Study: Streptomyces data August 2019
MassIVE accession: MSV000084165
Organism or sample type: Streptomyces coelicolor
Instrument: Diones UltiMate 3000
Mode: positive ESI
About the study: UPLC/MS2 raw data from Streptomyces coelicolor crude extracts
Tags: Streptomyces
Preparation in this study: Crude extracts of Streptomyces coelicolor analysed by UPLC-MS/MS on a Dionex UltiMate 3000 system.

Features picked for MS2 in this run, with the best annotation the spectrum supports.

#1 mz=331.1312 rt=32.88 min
**abundant** 269.1284 [C16H17N2O2+ (CH2O3 lost)],271.1076 [C15H15N2O3+ (C2H4O2 lost)]
**less abundant** 210.0915 [C14H12NO+ (C3H7NO4 lost)],224.1074 [C15H14NO+ (C2H5NO4 lost)],227.1179 [C14H15N2O+ (C3H4O4 lost)],252.1017 [C16H14NO2+ (CH5NO3 lost)],253.0970 [C15H13N2O2+ (C2H6O3 lost)],270.1121 [C16H16NO3+ (CH3NO2 lost)],272.1155 [C15H16N2O3+•],285.1230 [C16H17N2O3+ (CH2O2 lost)],287.1389 [C16H19N2O3+ (CO2 lost)]
**low abundance** 122.0601,225.1008,241.1346,267.1127,285.0753
ID: C17H19N2O5+; most likely C17H18N2O5 as [M+H]+. No structure assigned.

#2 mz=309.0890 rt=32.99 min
**abundant** 263.0816 [C16H11N2O2+ (CH2O2 lost)],281.0921 [C16H13N2O3+ (CO lost)],309.0873 [C17H13N2O4+ precursor]
**low abundance** 57.0140,67.0043,86.0045,163.0927
ID: C17H13N2O4+; most likely C17H12N2O4 as [M+H]+. No structure assigned.
Ranked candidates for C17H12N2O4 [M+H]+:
Flazin, O=C(O)c1cc2c([nH]c3ccccc32)c(-c2ccc(CO)o2)n1: 0.49
not listed: 0.51

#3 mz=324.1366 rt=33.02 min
**abundant** 146.0601 [C9H8NO+ (C9H10N2O2 lost)],147.0557 [C8H7N2O+ (C10H11NO2 lost)],249.1039 [C16H13N2O+ (C2H5NO2 lost)],275.0819 [C17H11N2O2+ (CH7NO lost)],292.1078 [C17H14N3O2+ (CH4O lost)]
**less abundant** 68.0496 [C4H6N+],95.0874,179.0820 [C9H11N2O2+ (C9H7NO lost)],196.9187,215.9088,235.8203,236.1305,247.0875 [C16H11N2O+ (C2H7NO2 lost)],264.1254,277.0878,279.1585,294.0872 [C16H12N3O3+ (C2H6 lost)],306.1265,306.2436,307.1090 [C18H15N2O3+ (NH3 lost)],324.1406
**low abundance** 52.0382
ID: Composition C18H18N3O3+; not identified further.

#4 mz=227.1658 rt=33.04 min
**abundant** 109.1018 [C8H13+ (C5H10O3 lost)],149.1329 [C11H17+ (C2H6O3 lost)],167.1431 [C11H19O+ (C2H4O2 lost)],227.1634 [C13H23O3+ precursor]
**less abundant** 67.0552 [C5H7+ (C8H16O3 lost)],81.0707 [C6H9+ (C7H14O3 lost)],83.0863 [C6H11+ (C7H12O3 lost)],93.0706 [C7H9+ (C6H14O3 lost)],95.0862 [C7H11+ (C6H12O3 lost)],107.0861 [C8H11+ (C5H12O3 lost)],111.0809 [C7H11O+ (C6H12O2 lost)],121.1017 [C9H13+ (C4H10O3 lost)],123.1172 [C9H15+ (C4H8O3 lost)],129.0552 [C6H9O3+ (C7H14 lost)],163.1486 [C12H19+ (CH2O2 + H2O lost)],191.1434 [C13H19O+ (2 H2O lost)],209.1544 [C13H21O2+ (H2O lost)]
**low abundance** 55.0553,57.0710,69.0709,71.0498,79.0549,85.0653,86.0972,111.0445,127.0761,139.0753,147.1175,173.1330
ID: Composition C13H23O3+; not identified further.

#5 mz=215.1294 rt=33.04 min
**abundant** 95.0862 [C7H11+ (C4H8O4 lost)],141.0910 [C8H13O2+ (C3H6O2 lost)],151.0754 [C9H11O2+ (C2H8O2 lost)],169.0860 [C9H13O3+ (C2H6O lost)]
**less abundant** 123.0808 [C8H11O+ (C3H8O3 lost)],169.1223 [C10H17O2+ (CH2O2 lost)]
ID: C11H19O4+; most likely C11H18O4 as [M+H]+. No structure assigned.

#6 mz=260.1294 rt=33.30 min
**abundant** 129.0702 [C10H9+ (C5H9NO3 lost)],214.1227 [C14H16NO+ (CH2O2 lost)],219.0992,242.1177 [C15H16NO2+ (H2O lost)]
**less abundant** 98.0606 [C5H8NO+ (C10H10O2 lost)],157.0653 [C11H9O+ (C4H9NO2 lost)],172.9531,174.0918 [C11H12NO+ (C4H6O2 lost)],260.1290 [C15H18NO3+ precursor]
**low abundance** 86.0611,97.0654 [C6H9O+ (C9H9NO2 lost)],130.8842,154.9414,186.0930,190.9625,237.1093
ID: Composition C15H18NO3+; not identified further.

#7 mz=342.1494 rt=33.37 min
**abundant** 177.1022 [C10H13N2O+ (C5H11NO3S lost)],183.0589 [C8H11N2OS+ (C7H13NO3 lost)],325.1216 [C15H21N2O4S+ (NH3 lost)],342.1482 [C15H24N3O4S+ precursor]
**less abundant** 140.0533 [C7H10NS+],149.1074 [C9H13N2+ (C6H11NO4S lost)],296.1423 [C14H22N3O2S+ (CH2O2 lost)]
**low abundance** 168.1152,172.0796,195.1131,245.0964,279.1174,299.1425,317.1706
ID: C15H24N3O4S+; most likely C15H23N3O4S as [M+H]+. No structure assigned. Likely class: Carboxylic acids and derivatives.

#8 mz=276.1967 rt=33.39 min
**abundant** 231.1749 [C16H23O+ (CH3NO lost)],259.1685 [C17H23O2+ (NH3 lost)],276.1961 [C17H26NO2+ precursor]
**less abundant** 55.0552 [C4H7+],81.0709 [C6H9+ (C11H17NO2 lost)],93.0706 [C7H9+ (C10H17NO2 lost)],95.0863 [C7H11+ (C10H15NO2 lost)],119.0865 [C9H11+ (C8H15NO2 lost)],121.1018 [C9H13+ (C8H13NO2 lost)],129.0886,147.0806 [C10H11O+ (C7H15NO lost)],147.1177 [C11H15+ (C6H11NO2 lost)],157.1012 [C12H13+ (C5H13NO2 lost)],161.0968 [C11H13O+ (C6H13NO lost)],163.1122 [C11H15O+ (C6H11NO lost)],166.1235 [C10H16NO+ (C7H10O lost)],171.1174 [C13H15+ (C4H11NO2 lost)],175.1129 [C12H15O+ (C5H11NO lost)],189.0914 [C12H13O2+ (C5H13N lost)],199.1490 [C15H19+ (C2H7NO2 lost)],203.1066 [C13H15O2+ (C4H11N lost)],203.1802 [C15H23+ (C2H3NO2 lost)],213.1633 [C16H21+ (CH5NO2 lost)],217.1596 [C15H21O+ (C2H5NO lost)],229.9276,241.1596 [C17H21O+ (H2O + NH3 lost)],248.2012 [C16H26NO+ (CO lost)]
**low abundance** 51.0637,67.0036,146.0747
ID: Composition C17H26NO2+; not identified further.

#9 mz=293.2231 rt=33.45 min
**abundant** 259.1693,276.1958 [C17H26NO2+ (NH3 lost)]
**less abundant** 101.0603 [C5H9O2+ (C12H20N2 lost)],163.1118 [C11H15O+ (C6H14N2O lost)],199.1483 [C15H19+ (C2H10N2O2 lost)],231.1744 [C16H23O+ (CH6N2O lost)],233.1901 [C16H25O+ (CH4N2O lost)],248.2009 [C16H26NO+ (CH3NO lost)],293.2225 [C17H29N2O2+ precursor]
**low abundance** 145.1015,161.0960,175.1116,177.1275,189.0908,189.1637 [C14H21+ (C3H8N2O2 lost)],203.1062,203.1797 [C15H23+ (C2H6N2O2 lost)],213.1643,217.1593,241.1589,258.1857 [C17H24NO+ (H2O + NH3 lost)],277.1799
ID: Composition C17H29N2O2+; not identified further.

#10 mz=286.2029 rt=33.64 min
**abundant** 100.0399 [C4H6NO2+ (C11H22O2 lost)],196.1695 [C12H22NO+ (C3H6O3 lost)],240.1960 [C14H26NO2+ (CH2O2 lost)],250.1802 [C15H24NO2+ (2 H2O lost)],268.1908 [C15H26NO3+ (H2O lost)],286.2010 [C15H28NO4+ precursor]
**less abundant** 71.0501 [C4H7O+],72.0452 [C3H6NO+],107.0498 [C7H7O+ (C8H21NO3 lost)],119.0860 [C9H11+ (C6H17NO4 lost)],121.1015 [C9H13+ (C6H15NO4 lost)],135.1173 [C10H15+ (C5H13NO4 lost)],153.1277 [C10H17O+ (C5H11NO3 lost)],164.1076,168.1020 [C9H14NO2+ (C6H14O2 lost)],187.1485 [C14H19+ (CH9NO4 lost)],205.1591 [C14H21O+ (CH7NO3 lost)],212.2010 [C13H26NO+ (C2H2O3 lost)],222.1856 [C14H24NO+ (CH2O2 + H2O lost)],223.1692 [C14H23O2+ (CH5NO2 lost)],232.1694 [C15H22NO+ (3 H2O lost)],233.1539 [C15H21O2+ (2 H2O + NH3 lost)],251.1649 [C15H23O3+ (H2O + NH3 lost)]
**low abundance** 95.0863 [C7H11+ (C8H17NO4 lost)],98.0607,110.0607 [C6H8NO+ (C9H20O3 lost)],111.0444,123.0442,133.1017,140.1074 [C8H14NO+ (C7H14O3 lost)],147.0804,163.1120,173.1333,179.1425,180.1388,215.1432
ID: Composition C15H28NO4+; not identified further.

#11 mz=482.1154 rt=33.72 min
**abundant** 122.0275 [C3H8NO2S+],164.0379 [C5H10NO3S+],255.0644 [C15H11O4+],273.0761 [C15H13O5+],301.0708
**less abundant** 76.0224 [C2H6NS+],118.0326 [C4H8NOS+],146.0274 [C5H8NO2S+],231.0654 [C13H11O4+],259.0601 [C14H11O5+]
**low abundance** 103.9560,130.0501 [C5H8NO3+],141.0859,162.0223 [C5H8NO3S+],222.1120,245.0826,319.0818
ID: C21H24NO10S+; most likely C21H23NO10S as [M+H]+. No structure assigned.
Ranked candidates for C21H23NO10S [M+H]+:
CC(=O)NC(CSC12CC(CC(=O)O)OC(C)C1(O)C(=O)c1c(O)cccc1C2=O)C(=O)O: 0.19
not listed: 0.81

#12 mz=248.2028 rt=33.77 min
**abundant** 248.2010 [C16H26NO+ precursor]
**less abundant** 110.0606 [C6H8NO+ (C10H18 lost)],150.0918 [C9H12NO+ (C7H14 lost)],164.1070 [C10H14NO+ (C6H12 lost)],178.1230 [C11H16NO+ (C5H10 lost)],220.2066 [C15H26N+ (CO lost)]
**low abundance** 69.0707 [C5H9+ (C11H17NO lost)],95.0862 [C7H11+ (C9H15NO lost)],107.0859 [C8H11+ (C8H15NO lost)],122.0605 [C7H8NO+ (C9H18 lost)],127.9343,158.9655,224.8799,230.1538
ID: The ion is best explained as C16H26NO+.

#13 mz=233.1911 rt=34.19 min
**abundant** 95.0862 [C7H11+ (C9H14O lost)],109.1017 [C8H13+ (C8H12O lost)],121.1015 [C9H13+ (C7H12O lost)],215.1794 [C16H23+ (H2O lost)],233.1900 [C16H25O+ precursor]
**less abundant** 55.0552 [C4H7+ (C12H18O lost)],67.0552 [C5H7+ (C11H18O lost)],69.0709 [C5H9+ (C11H16O lost)],79.0551 [C6H7+ (C10H18O lost)],81.0707 [C6H9+ (C10H16O lost)],83.0864 [C6H11+ (C10H14O lost)],91.0547 [C7H7+ (C9H18O lost)],93.0706 [C7H9+ (C9H16O lost)],95.0498 [C6H7O+ (C10H18 lost)],105.0704 [C8H9+ (C8H16O lost)],107.0497 [C7H7O+ (C9H18 lost)],107.0861 [C8H11+ (C8H14O lost)],119.0858 [C9H11+ (C7H14O lost)],123.0808 [C8H11O+ (C8H14 lost)],123.1169 [C9H15+ (C7H10O lost)],131.0859 [C10H11+ (C6H14O lost)],133.1015 [C10H13+ (C6H12O lost)],135.1170 [C10H15+ (C6H10O lost)],137.0964 [C9H13O+ (C7H12 lost)],145.1011 [C11H13+ (C5H12O lost)],147.1169 [C11H15+ (C5H10O lost)],149.0961 [C10H13O+ (C6H12 lost)],149.1328 [C11H17+ (C5H8O lost)],151.1119 [C10H15O+ (C6H10 lost)],159.1170 [C12H15+ (C4H10O lost)],163.1118 [C11H15O+ (C5H10 lost)],173.1326 [C13H17+ (C3H8O lost)],175.1481 [C13H19+ (C3H6O lost)],189.1639 [C14H21+ (C2H4O lost)],191.1793 [C14H23+ (C2H2O lost)],205.1955 [C15H25+ (CO lost)]
ID: Composition C16H25O+; not identified further.

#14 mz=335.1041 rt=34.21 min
**abundant** 158.0602 [C10H8NO+ (C9H7NO3 lost)],174.0552 [C10H8NO2+ (C9H7NO2 lost)],202.0500 [C11H8NO3+ (C8H7NO lost)],261.1023 [C17H13N2O+ (C2H2O3 lost)]
**less abundant** 130.0652 [C9H8N+],132.0445 [C8H6NO+],146.0601 [C9H8NO+ (C10H7NO3 lost)],157.0523 [C10H7NO+•],203.0578,229.0497 [C13H9O4+ (C6H6N2 lost)],233.1071 [C16H13N2+ (C3H2O4 lost)],247.0865 [C16H11N2O+ (C3H4O3 lost)],289.0357
**low abundance** 275.0549,289.0956
ID: C19H15N2O4+; most likely C19H14N2O4 as [M+H]+. No structure assigned.
Ranked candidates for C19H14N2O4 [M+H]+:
3-[2-(1H-indol-3-yloxy)-2-oxoethyl]indole-3-carboxylic acid, O=C(CC1(C(=O)O)C=Nc2ccccc21)Oc1c[nH]c2ccccc12: 0.06
bis(1H-indol-3-yl) propanedioate, O=C(CC(=O)Oc1c[nH]c2ccccc12)Oc1c[nH]c2ccccc12: 0.06
not listed: 0.88

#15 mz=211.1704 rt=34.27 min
**abundant** 71.0501 [C4H7O+ (C9H16O lost)]
**less abundant** 70.0660,83.0864 [C6H11+ (C7H12O2 lost)],86.0972,95.0861 [C7H11+ (C6H12O2 lost)],98.0607,99.0812 [C6H11O+ (C7H12O lost)],101.0602 [C5H9O2+ (C8H14 lost)],107.0860 [C8H11+ (C5H12O2 lost)],125.0966 [C8H13O+ (C5H10O lost)],129.0913 [C7H13O2+ (C6H10 lost)],133.1013 [C10H13+ (C3H10O2 lost)],135.1171 [C10H15+ (C3H8O2 lost)],153.1278 [C10H17O+ (C3H6O lost)],175.1483 [C13H19+ (2 H2O lost)],193.1589 [C13H21O+ (H2O lost)],211.1685 [C13H23O2+ precursor]
**low abundance** 67.0551,79.0552,81.0706 [C6H9+ (C7H14O2 lost)],93.0705,105.0704 [C8H9+ (C5H14O2 lost)],109.1016 [C8H13+ (C5H10O2 lost)],111.0804,123.1171,151.1485,169.1590,183.1494
ID: Level 4: C13H23O2+.

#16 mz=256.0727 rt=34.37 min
**abundant** 228.0768 [C12H10N3O2+ (CO lost)],229.0609 [C12H9N2O3+ (HCN lost)],256.0717 [C13H10N3O3+ precursor]
**low abundance** 238.0619 [C13H8N3O2+ (H2O lost)]
ID: C13H10N3O3+; most likely C13H9N3O3 as [M+H]+. No structure assigned.
Ranked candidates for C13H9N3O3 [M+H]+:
1-carbamoyl-9H-pyrido[3,4-b]indole-3-carboxylic acid, NC(=O)c1nc(C(=O)O)cc2c1[nH]c1ccccc12: 0.48
not listed: 0.52

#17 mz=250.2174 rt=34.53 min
**abundant** 205.1953 [C15H25+ (CH3NO lost)],233.1901 [C16H25O+ (NH3 lost)]
**less abundant** 81.0708 [C6H9+ (C10H19NO lost)],95.0862 [C7H11+ (C9H17NO lost)],107.0858 [C8H11+ (C8H17NO lost)],109.1018 [C8H13+ (C8H15NO lost)],121.1016 [C9H13+ (C7H15NO lost)],123.1171 [C9H15+ (C7H13NO lost)],133.1012 [C10H13+ (C6H15NO lost)],135.1170 [C10H15+ (C6H13NO lost)],147.1168 [C11H15+ (C5H13NO lost)],149.1326 [C11H17+ (C5H11NO lost)],175.1481 [C13H19+ (C3H9NO lost)],189.1648 [C14H21+ (C2H7NO lost)],191.1797 [C14H23+ (C2H5NO lost)],215.1795 [C16H23+ (H2O + NH3 lost)],250.2146 [C16H28NO+ precursor]
**low abundance** 67.0551 [C5H7+ (C11H21NO lost)],79.0553,83.0867,91.0552,93.0706 [C7H9+ (C9H19NO lost)],105.0709,119.0858 [C9H11+ (C7H17NO lost)],123.0813,131.0864,137.0966,145.1022,149.0972,151.1119 [C10H15O+ (C6H13N lost)],159.1172,161.1330,163.1125,163.1486,173.1334,226.9539
ID: Composition C16H28NO+; not identified further.

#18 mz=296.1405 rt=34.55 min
**abundant** 144.0809 [C10H10N+ (C7H8N2O2 lost)],182.0603 [C12H8NO+ (C5H10N2O lost)],296.1394 [C17H18N3O2+ precursor]
**less abundant** 70.0660 [C4H8N+],125.0712 [C6H9N2O+ (C11H9NO lost)],130.0652 [C9H8N+ (C8H10N2O2 lost)],156.0810 [C11H10N+ (C6H8N2O2 lost)],171.0916 [C11H11N2+ (C6H7NO2 lost)],199.0869 [C12H11N2O+ (C5H7NO lost)],268.1449 [C16H18N3O+ (CO lost)]
**low abundance** 153.0665,154.0651,184.0758,223.1221,251.1202
ID: C17H18N3O2+; most likely C17H17N3O2 as [M+H]+. No structure assigned.
Ranked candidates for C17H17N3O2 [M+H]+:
O=C1C2Cc3c([nH]c4ccccc34)CN2C(=O)C2CCCN12: 0.48
Cc1[nH]c2ccccc2c1C=C1NC(=O)C2CCCN2C1=O: 0.05
O=C1C2Cc3c([nH]c4ccccc34)CN2C(=O)CN1C1CC1: 0.04
not listed: 0.43
